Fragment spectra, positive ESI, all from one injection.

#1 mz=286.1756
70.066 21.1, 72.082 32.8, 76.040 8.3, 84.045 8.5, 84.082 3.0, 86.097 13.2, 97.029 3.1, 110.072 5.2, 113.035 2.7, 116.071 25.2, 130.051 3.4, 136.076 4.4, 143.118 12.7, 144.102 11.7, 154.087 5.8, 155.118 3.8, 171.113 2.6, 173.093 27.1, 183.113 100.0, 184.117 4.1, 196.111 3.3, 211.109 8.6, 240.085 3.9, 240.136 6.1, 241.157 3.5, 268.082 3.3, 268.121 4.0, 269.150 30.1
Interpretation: C13H24N3O4+; most likely C13H23N3O4 as [M+H]+. No structure assigned. RT 6.1 min.
Chance of each structure for C13H23N3O4 [M+H]+: CC(C)CC(N)C(=O)NCC(=O)N1CCCC1C(=O)O, p=11%; Ile-Gly-Pro, CCC(C)C(N)C(=O)NCC(=O)N1CCCC1C(=O)O, p=5%; CCC(C)C1NC(=O)COC(=O)C(CCCN)NC1=O (in silico), p=3%; not listed, p=81%

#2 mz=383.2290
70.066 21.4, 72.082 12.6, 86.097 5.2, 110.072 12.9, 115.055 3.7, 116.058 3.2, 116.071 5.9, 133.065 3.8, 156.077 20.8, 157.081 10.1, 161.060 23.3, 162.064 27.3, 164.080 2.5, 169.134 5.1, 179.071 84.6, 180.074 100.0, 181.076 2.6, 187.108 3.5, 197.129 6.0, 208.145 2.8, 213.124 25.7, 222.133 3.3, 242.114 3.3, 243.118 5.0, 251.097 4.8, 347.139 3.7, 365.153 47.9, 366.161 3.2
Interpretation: C18H31N4O5+; most likely C18H30N4O5 as [M+H]+. No structure assigned. RT 6.1 min.

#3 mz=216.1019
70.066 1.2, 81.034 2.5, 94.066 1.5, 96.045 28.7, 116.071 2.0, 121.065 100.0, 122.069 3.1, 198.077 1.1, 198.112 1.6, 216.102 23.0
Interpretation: Composition C13H14NO2+; not identified further. RT 6.2 min.

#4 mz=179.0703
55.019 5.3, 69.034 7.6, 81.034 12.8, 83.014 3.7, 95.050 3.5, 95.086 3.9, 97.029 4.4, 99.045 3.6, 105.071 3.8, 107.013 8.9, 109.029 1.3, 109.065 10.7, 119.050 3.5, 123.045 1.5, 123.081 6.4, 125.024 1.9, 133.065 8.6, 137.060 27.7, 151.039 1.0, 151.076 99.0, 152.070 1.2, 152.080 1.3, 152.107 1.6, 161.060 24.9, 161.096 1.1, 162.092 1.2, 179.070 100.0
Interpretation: Composition C10H11O3+; not identified further. RT 6.1 min.

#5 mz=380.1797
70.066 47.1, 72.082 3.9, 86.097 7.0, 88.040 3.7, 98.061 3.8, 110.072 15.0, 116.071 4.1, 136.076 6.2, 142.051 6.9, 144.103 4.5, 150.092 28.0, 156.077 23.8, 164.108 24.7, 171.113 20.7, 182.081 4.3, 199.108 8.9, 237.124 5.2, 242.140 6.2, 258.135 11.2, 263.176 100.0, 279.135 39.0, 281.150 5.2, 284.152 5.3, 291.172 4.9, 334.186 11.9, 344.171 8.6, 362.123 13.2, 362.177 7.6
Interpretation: C16H27N3NaO6+; most likely C16H27N3O6 as [M+Na]+. No structure assigned. Another ion of the same compound would help confirm this. RT 6.1 min.

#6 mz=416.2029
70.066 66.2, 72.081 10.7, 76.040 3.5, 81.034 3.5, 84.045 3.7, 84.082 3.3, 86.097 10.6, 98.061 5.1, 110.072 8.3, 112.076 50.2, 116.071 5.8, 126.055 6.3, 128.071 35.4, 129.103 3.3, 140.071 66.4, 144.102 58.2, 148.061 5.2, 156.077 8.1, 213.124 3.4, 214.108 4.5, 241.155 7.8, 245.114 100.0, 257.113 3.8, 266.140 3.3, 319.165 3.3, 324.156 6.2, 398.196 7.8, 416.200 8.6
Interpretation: C18H30N3O8+; most likely C18H29N3O8 as [M+H]+. No structure assigned. RT 6.1 min.

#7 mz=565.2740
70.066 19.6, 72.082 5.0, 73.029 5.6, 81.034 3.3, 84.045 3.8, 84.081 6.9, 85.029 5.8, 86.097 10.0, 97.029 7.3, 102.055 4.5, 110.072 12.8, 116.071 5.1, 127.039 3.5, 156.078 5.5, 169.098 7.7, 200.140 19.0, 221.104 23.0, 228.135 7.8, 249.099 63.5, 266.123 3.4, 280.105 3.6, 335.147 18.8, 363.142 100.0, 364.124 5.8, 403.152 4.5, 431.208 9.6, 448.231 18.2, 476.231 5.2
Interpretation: C24H37N8O8+; most likely C24H36N8O8 as [M+H]+. No structure assigned. Likely class: Polypeptides. RT 6.1 min.

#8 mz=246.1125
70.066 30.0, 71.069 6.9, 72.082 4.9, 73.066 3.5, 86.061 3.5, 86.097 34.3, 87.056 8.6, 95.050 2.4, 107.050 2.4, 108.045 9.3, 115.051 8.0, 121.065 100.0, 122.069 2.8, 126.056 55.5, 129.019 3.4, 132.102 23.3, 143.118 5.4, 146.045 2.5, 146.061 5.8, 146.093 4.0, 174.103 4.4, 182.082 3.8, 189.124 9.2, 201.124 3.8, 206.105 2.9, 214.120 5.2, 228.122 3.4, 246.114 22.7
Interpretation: Composition C14H16NO3+; not identified further. RT 6.2 min.

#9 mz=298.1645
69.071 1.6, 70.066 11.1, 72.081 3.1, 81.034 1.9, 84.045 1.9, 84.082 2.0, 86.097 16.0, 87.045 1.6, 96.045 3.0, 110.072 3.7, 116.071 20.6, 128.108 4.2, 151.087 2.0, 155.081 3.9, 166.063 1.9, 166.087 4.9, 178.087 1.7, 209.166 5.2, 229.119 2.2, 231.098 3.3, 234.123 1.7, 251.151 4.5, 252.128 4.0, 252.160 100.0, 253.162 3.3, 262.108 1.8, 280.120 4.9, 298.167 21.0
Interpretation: C15H24NO5+; most likely C15H23NO5 as [M+H]+. No structure assigned. Likely class: Carboxylic acids and derivatives. RT 6.1 min.

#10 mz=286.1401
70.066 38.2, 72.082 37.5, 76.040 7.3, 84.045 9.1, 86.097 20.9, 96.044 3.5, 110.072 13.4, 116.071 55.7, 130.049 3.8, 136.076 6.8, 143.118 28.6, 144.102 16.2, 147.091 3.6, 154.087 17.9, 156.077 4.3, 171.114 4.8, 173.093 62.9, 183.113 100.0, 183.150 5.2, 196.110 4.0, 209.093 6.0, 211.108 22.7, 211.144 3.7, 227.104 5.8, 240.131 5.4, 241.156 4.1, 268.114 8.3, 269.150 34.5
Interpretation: C12H20N3O5+; most likely C12H19N3O5 as [M+H]+. No structure assigned. RT 6.0 min.

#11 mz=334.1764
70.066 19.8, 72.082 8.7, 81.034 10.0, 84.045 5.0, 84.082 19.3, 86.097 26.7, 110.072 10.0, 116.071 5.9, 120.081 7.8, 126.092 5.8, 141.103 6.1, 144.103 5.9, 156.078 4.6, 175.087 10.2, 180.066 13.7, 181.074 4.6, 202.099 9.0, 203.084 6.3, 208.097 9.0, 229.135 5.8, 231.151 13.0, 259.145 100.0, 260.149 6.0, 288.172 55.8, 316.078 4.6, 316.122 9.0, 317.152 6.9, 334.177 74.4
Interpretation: C17H24N3O4+; most likely C17H23N3O4 as [M+H]+. No structure assigned. RT 6.1 min.

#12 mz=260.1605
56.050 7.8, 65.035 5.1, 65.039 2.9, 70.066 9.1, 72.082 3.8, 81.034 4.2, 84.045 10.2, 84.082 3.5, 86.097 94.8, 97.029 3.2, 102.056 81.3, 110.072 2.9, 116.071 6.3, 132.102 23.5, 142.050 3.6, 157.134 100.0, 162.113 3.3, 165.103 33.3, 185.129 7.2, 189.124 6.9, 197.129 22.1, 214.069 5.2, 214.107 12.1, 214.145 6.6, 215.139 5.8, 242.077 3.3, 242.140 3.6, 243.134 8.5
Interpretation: C11H22N3O4+; most likely C11H21N3O4 as [M+H]+. No structure assigned. RT 6.1 min.

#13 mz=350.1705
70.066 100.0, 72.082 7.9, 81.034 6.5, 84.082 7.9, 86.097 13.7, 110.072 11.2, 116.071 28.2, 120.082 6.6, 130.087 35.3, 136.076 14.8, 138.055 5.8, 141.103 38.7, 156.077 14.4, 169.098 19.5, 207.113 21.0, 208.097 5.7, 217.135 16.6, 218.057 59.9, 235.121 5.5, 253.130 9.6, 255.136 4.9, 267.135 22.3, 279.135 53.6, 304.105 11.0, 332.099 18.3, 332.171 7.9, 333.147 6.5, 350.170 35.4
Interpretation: Composition C17H24N3O5+; not identified further. RT 6.1 min.

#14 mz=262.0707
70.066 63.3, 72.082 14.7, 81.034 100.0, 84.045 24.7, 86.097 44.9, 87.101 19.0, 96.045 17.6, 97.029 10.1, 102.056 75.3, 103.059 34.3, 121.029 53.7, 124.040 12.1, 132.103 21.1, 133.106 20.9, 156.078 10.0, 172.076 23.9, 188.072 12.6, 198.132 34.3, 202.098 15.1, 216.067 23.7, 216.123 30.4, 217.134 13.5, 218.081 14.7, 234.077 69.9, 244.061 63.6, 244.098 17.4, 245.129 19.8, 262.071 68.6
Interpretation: Composition C13H12NO5+; not identified further. RT 6.1 min.

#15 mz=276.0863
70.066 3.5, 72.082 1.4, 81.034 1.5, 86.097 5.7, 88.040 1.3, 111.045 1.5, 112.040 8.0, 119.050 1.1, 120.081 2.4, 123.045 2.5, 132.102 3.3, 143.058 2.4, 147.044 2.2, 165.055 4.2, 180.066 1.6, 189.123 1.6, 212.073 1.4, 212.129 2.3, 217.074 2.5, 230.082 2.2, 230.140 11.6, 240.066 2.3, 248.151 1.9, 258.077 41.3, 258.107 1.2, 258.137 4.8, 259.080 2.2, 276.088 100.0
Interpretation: C14H14NO5+; most likely C14H13NO5 as [M+H]+. No structure assigned. RT 6.1 min.

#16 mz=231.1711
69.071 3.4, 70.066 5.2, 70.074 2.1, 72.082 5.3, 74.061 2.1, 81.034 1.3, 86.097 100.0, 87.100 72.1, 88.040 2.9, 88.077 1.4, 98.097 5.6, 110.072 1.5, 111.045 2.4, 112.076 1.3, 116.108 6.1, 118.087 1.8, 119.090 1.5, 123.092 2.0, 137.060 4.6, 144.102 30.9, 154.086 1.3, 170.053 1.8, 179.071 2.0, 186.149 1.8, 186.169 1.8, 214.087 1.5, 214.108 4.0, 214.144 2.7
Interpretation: Composition C11H23N2O3+; not identified further. Likely class: Carboxylic acids and derivatives. RT 6.1 min.

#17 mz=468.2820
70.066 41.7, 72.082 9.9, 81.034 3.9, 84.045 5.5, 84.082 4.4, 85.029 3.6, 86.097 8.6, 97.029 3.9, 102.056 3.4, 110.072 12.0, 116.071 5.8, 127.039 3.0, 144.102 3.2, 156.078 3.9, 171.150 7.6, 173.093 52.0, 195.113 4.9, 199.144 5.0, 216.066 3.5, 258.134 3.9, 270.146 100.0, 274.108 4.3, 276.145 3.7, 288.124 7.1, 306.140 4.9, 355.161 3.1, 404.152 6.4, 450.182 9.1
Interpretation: C22H38N5O6+; most likely C22H37N5O6 as [M+H]+. No structure assigned. Likely class: Polypeptides. RT 6.1 min.

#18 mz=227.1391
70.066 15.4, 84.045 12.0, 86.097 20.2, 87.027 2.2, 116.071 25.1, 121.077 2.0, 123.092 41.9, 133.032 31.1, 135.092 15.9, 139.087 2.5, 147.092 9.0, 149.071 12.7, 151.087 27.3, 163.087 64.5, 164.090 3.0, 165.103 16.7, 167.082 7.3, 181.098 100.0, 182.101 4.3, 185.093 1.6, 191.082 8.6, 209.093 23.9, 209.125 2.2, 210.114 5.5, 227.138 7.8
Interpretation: Composition C11H19N2O3+; not identified further. RT 6.1 min.

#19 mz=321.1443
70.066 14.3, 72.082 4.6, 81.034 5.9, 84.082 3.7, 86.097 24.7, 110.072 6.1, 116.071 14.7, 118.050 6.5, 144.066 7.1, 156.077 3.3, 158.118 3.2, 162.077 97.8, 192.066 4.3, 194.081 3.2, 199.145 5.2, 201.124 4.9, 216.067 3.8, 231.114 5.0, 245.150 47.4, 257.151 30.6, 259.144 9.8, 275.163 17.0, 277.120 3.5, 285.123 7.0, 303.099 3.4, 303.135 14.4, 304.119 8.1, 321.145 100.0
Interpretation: Tentative composition C16H21N2O5+. RT 6.1 min.

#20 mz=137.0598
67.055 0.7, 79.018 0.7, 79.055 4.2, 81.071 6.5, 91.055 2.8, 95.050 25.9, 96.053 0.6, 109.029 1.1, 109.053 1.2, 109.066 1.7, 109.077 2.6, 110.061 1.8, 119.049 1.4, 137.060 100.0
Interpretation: Composition C8H9O2+; not identified further. RT 6.2 min.

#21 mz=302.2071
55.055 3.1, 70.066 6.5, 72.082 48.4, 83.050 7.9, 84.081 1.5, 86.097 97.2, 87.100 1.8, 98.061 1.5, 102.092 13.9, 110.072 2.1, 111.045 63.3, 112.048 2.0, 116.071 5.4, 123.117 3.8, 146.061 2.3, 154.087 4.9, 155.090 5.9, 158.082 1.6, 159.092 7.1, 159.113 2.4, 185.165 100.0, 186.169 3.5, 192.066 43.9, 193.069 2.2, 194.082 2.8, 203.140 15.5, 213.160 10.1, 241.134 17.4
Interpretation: C14H28N3O4+; most likely C14H27N3O4 as [M+H]+. No structure assigned. RT 6.1 min.

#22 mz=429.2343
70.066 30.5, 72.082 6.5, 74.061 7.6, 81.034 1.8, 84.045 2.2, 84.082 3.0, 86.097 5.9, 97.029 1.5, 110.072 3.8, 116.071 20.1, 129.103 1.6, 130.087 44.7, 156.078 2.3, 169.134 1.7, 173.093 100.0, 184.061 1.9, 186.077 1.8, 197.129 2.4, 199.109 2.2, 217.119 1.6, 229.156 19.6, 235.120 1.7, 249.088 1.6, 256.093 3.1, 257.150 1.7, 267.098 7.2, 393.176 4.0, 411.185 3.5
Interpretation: C19H33N4O7+; most likely C19H32N4O7 as [M+H]+. No structure assigned. RT 6.1 min.

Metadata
Source given for the study: cereal vinegar sediment (food)
Mass spectrometer: Q Exactive HF-X
Run details: extract: 80% methanol; method: positive mode, HSS T3, Q Exactive HF-X; material: cereal vinegar sediment
Dataset: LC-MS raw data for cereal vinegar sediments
